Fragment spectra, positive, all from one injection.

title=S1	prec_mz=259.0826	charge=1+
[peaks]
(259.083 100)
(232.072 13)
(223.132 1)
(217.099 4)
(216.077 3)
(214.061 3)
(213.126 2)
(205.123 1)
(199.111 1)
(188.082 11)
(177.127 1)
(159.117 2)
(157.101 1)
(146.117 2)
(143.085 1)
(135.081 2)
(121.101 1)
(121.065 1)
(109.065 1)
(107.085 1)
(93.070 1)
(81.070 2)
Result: Fragment formulas: 232.072 C11H10N3O3+, 216.077 C11H10N3O2+, 214.061 C11H8N3O2+, 188.082 C10H10N3O+. Ion C12H11N4O3+, likely [M+H]+ of C12H10N4O3; structure open. Class: Pteridines and derivatives. Estimated probability 0.91. RT 5.4 min.

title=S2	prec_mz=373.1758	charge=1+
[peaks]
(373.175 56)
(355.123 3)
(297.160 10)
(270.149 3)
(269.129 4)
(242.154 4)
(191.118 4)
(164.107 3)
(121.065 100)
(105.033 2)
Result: Fragment formulas: 297.160 C18H21N2O2+, 121.065 C8H9O+. The ion is C20H25N2O5+. Estimated probability 0.99. RT 5.4 min.

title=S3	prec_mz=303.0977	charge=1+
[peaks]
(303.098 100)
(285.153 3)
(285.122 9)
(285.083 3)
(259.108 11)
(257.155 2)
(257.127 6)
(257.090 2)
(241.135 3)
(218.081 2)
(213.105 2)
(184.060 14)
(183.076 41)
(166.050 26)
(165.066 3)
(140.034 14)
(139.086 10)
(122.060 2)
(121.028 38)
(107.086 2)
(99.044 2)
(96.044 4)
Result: Main product ions: 183.076 C8H11N2O3+, 166.050 C8H8NO3+, 121.028 C7H5O2+. Ion C15H15N2O5+, likely [M+H]+ of C15H14N2O5; structure open. Estimated probability 0.77. RT 5.6 min.

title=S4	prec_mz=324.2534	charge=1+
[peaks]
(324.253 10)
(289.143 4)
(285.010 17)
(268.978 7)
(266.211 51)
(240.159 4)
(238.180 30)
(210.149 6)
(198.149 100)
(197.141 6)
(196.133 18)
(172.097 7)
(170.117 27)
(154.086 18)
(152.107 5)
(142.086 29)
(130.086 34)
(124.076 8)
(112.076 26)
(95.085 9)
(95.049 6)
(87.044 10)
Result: Fragments: 266.211 C16H28NO2+, 238.180 C14H24NO2+, 198.149 C11H20NO2+, 170.117 C9H16NO2+, 142.086 C7H12NO2+, 130.086 C6H12NO2+. The ion is C19H34NO3+. Estimated probability 0.99. RT 5.7 min.

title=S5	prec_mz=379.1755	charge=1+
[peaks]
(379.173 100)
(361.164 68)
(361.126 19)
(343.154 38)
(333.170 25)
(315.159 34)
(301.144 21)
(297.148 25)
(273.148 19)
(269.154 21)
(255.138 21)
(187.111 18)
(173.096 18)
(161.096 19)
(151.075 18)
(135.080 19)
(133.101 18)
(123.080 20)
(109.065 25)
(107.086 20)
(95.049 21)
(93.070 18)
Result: Not annotated. RT 5.7 min.

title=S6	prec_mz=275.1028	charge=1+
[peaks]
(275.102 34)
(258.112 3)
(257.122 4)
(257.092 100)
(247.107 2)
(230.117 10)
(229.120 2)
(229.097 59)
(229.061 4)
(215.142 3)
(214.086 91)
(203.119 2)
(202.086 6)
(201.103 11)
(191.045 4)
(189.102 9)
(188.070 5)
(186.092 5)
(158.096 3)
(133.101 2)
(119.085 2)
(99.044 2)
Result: Main product ions: 257.092 C14H13N2O3+, 229.097 C13H13N2O2+, 214.086 C13H12NO2+, 201.103 C12H13N2O+. Ion C14H15N2O4+, likely [M+H]+ of C14H14N2O4; structure open. Estimated probability 0.77. RT 5.8 min.

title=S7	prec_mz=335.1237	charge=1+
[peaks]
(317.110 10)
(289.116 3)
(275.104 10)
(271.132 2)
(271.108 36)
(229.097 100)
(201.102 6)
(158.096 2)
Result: Fragments: 271.108 C15H15N2O3+, 229.097 C13H13N2O2+, 201.102 C12H13N2O+. Ion formula probably C16H19N2O6+. Estimated probability 0.61. RT 5.8 min.

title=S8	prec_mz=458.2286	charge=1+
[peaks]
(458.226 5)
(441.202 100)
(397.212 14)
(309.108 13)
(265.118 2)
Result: Peaks explained: 441.202 C24H29N2O6+, 397.212 C23H29N2O4+, 309.108 C14H17N2O6+. Ion formula probably C24H32N3O6+. Estimated probability 0.69. RT 5.8 min.

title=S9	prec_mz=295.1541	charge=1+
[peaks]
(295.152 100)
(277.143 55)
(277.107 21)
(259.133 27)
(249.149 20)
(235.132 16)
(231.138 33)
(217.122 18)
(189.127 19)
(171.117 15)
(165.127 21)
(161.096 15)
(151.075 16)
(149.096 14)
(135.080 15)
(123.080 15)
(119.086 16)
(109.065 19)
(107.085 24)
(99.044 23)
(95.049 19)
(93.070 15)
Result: No confident match or formula. RT 5.8 min.

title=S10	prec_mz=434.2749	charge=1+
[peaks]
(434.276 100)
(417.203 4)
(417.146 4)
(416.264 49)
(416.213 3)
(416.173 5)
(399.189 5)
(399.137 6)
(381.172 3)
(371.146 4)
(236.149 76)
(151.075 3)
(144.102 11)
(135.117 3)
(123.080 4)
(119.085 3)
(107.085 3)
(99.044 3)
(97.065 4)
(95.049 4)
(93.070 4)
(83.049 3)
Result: Assigned ions: 416.264 C21H38NO7+, 236.149 C10H22NO5+, 144.102 C7H14NO2+. Best formula C21H39NO8 as [M+H]+; not identified further. RT 5.9 min.

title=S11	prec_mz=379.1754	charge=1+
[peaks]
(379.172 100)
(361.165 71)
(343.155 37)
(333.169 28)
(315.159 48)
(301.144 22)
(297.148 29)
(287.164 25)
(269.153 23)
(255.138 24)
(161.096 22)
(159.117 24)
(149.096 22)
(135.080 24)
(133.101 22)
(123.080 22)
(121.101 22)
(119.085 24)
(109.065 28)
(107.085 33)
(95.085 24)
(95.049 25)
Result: Not annotated. RT 5.9 min.

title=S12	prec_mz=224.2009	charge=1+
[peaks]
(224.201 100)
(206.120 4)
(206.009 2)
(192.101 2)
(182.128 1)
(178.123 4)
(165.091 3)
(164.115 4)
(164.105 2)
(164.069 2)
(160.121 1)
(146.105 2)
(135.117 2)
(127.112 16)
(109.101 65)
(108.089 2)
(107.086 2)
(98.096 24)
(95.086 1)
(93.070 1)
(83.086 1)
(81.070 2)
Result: Assigned ions: 127.112 C8H15O+, 109.101 C8H13+, 98.096 C6H12N+. Ion C14H26NO+, likely [M+H]+ of C14H25NO; structure open. Estimated probability 0.91. RT 6.0 min.

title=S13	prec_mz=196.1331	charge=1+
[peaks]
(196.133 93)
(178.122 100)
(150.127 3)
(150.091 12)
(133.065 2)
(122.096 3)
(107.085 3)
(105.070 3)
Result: Assigned ions: 178.122 C11H16NO+, 150.091 C9H12NO+. The ion is C11H18NO2+. Estimated probability 1.00. RT 6.1 min.

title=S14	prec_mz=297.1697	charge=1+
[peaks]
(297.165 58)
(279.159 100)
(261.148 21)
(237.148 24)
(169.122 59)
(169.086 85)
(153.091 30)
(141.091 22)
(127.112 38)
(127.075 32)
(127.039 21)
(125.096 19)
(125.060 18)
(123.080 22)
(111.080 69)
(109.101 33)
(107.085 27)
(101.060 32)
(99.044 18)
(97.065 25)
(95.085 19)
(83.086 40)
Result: No confident match or formula. RT 6.1 min.

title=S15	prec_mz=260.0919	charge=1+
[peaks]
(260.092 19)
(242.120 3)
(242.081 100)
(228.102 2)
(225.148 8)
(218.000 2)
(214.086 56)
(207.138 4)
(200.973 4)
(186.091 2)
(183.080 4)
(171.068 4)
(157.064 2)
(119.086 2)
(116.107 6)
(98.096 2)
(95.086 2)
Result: Peaks explained: 242.081 C14H12NO3+, 214.086 C13H12NO2+. Ion C14H14NO4+, likely [M+H]+ of C14H13NO4; structure open. Estimated probability 0.98. RT 6.1 min.

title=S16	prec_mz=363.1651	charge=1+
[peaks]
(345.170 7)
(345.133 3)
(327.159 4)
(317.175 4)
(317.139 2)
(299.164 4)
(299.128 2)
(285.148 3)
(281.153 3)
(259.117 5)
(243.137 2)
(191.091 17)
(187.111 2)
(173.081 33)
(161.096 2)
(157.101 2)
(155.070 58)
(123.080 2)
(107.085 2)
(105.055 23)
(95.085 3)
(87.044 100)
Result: Main product ions: 259.117 C12H19O6+, 191.091 C8H15O5+, 173.081 C8H13O4+, 155.070 C8H11O3+, 105.055 C4H9O3+, 87.044 C4H7O2+. Ion C16H27O9+, likely [M+H]+ of C16H26O9; structure open. Class: Carboxylic acids and derivatives. Estimated probability 0.97. RT 6.2 min.
Candidates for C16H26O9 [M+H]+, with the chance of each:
CC(O)CC(=O)OC(C)CC(=O)OC(C)CC(=O)OC(C)CC(=O)O (0.50)
other (0.50)

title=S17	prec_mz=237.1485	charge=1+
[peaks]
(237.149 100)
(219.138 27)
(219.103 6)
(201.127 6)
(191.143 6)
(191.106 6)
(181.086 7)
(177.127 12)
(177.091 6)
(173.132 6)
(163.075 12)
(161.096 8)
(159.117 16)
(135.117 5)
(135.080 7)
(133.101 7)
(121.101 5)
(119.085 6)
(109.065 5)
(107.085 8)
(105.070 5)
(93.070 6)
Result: Peaks explained: 219.138 C14H19O2+, 177.127 C12H17O+, 159.117 C12H15+. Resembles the [M+H-2H2O]+ spectrum of Dihydroartemisinin (CC1CCC2C(C)C(O)OC3OC4(C)CCC1C32OO4, m/z 249.1485); the precursor differs by -C. That gives C14H21O3+. Treat the relationship as a lead only. RT 6.3 min.

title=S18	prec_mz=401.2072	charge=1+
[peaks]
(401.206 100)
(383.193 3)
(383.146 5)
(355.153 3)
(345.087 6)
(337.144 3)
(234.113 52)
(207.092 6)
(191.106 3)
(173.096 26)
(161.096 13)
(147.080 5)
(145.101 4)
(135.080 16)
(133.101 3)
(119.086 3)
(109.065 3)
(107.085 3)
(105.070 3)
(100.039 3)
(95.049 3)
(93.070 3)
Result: Peaks explained: 234.113 C13H16NO3+, 207.092 C14H11N2+, 173.096 C12H13O+, 161.096 C11H13O+, 147.080 C10H11O+, 135.080 C9H11O+. Ion formula probably C22H29N2O5+. Estimated probability 0.61. RT 6.3 min.

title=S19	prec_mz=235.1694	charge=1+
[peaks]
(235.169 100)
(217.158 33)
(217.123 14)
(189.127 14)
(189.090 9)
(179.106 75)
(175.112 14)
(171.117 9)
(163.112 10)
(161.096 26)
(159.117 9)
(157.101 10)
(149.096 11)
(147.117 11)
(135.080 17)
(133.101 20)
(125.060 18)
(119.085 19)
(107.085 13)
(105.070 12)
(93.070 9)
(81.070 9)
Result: Main product ions: 217.158 C15H21O+, 179.106 C11H15O2+. The ion is C15H23O2+. Estimated probability 1.00. RT 6.3 min.

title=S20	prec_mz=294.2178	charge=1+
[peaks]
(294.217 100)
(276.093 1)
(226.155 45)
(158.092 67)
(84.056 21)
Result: Fragments: 226.155 C11H20N3O2+, 158.092 C6H12N3O2+, 84.056 C3H6N3+. Best formula C16H27N3O2 as [M+H]+; not identified further. RT 6.3 min.

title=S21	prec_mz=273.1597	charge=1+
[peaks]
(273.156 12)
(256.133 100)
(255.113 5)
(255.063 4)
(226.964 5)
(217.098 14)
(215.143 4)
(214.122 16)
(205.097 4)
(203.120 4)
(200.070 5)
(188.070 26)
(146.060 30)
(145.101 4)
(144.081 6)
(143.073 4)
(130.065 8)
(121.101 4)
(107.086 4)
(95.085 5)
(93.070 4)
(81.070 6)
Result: Fragments: 256.133 C16H18NO2+, 146.060 C9H8NO+. Ion C16H21N2O2+, likely [M+H]+ of C16H20N2O2; structure open. Class: Indoles and derivatives. Estimated probability 0.93. RT 6.4 min.
Candidates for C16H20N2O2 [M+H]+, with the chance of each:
CC(C)=CCc1cccc2[nH]cc(CC(N)C(=O)O)c12 (0.19)
R-n-dmat, C=CC(C)(C)n1cc(CC(N)C(=O)O)c2ccccc21 (0.12)
2-amino-3-[1-(3-methylbut-2-enyl)indol-3-yl]propanoic acid, CC(C)=CCn1cc(CC(N)C(=O)O)c2ccccc21 (0.04)
7-(3-methylbut-2-enyl)-tryptophan, CC(C)=CCc1cccc2c(CC(N)C(=O)O)c[nH]c12 (0.04)
CC(C)=CCc1ccc2c(CC(N)C(=O)O)c[nH]c2c1 (0.04)
other (0.57)

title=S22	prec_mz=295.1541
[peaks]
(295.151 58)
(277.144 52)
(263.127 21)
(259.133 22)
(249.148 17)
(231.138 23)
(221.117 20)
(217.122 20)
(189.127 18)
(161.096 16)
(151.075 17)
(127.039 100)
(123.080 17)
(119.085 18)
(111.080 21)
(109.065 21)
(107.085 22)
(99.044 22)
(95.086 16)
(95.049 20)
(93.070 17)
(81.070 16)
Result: Not annotated. RT 6.4 min.

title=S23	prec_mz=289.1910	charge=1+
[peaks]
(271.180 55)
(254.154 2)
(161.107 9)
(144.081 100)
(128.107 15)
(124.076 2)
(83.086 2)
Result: Assigned ions: 271.180 C17H23N2O+, 144.081 C10H10N+. Ion C17H25N2O2+, likely [M+H]+ of C17H24N2O2; structure open. Class: Indoles and derivatives. Estimated probability 0.98. RT 6.4 min.

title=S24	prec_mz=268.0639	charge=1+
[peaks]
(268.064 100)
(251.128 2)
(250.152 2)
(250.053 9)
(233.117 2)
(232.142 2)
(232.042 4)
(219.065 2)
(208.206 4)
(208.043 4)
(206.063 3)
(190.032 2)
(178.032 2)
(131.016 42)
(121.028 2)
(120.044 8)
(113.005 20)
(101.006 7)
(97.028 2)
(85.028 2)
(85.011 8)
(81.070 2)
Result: Peaks explained: 250.053 C12H12NO3S+, 131.016 C5H7O2S+, 113.005 C5H5OS+. Ion C12H14NO4S+, likely [M+H]+ of C12H13NO4S; structure open. Estimated probability 0.86. RT 6.5 min.

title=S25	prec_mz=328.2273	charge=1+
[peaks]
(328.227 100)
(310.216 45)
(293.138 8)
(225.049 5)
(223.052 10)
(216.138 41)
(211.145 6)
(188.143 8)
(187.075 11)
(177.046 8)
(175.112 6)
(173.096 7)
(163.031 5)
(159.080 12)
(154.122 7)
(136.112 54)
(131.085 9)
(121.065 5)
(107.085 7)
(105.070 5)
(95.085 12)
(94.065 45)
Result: Peaks explained: 310.216 C21H28NO+, 136.112 C9H14N+. Ion C21H30NO2+, likely [M+H]+ of C21H29NO2; structure open. Estimated probability 0.82. RT 6.5 min.

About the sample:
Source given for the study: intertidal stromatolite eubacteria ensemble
Acquired on: Q Exactive
Study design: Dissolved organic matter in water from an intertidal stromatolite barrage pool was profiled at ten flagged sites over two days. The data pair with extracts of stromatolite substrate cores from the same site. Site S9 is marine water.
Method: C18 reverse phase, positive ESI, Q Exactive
Site: S8
Setting: stromatolite barrage pool
Material: pool water (dissolved organic matter)
Project: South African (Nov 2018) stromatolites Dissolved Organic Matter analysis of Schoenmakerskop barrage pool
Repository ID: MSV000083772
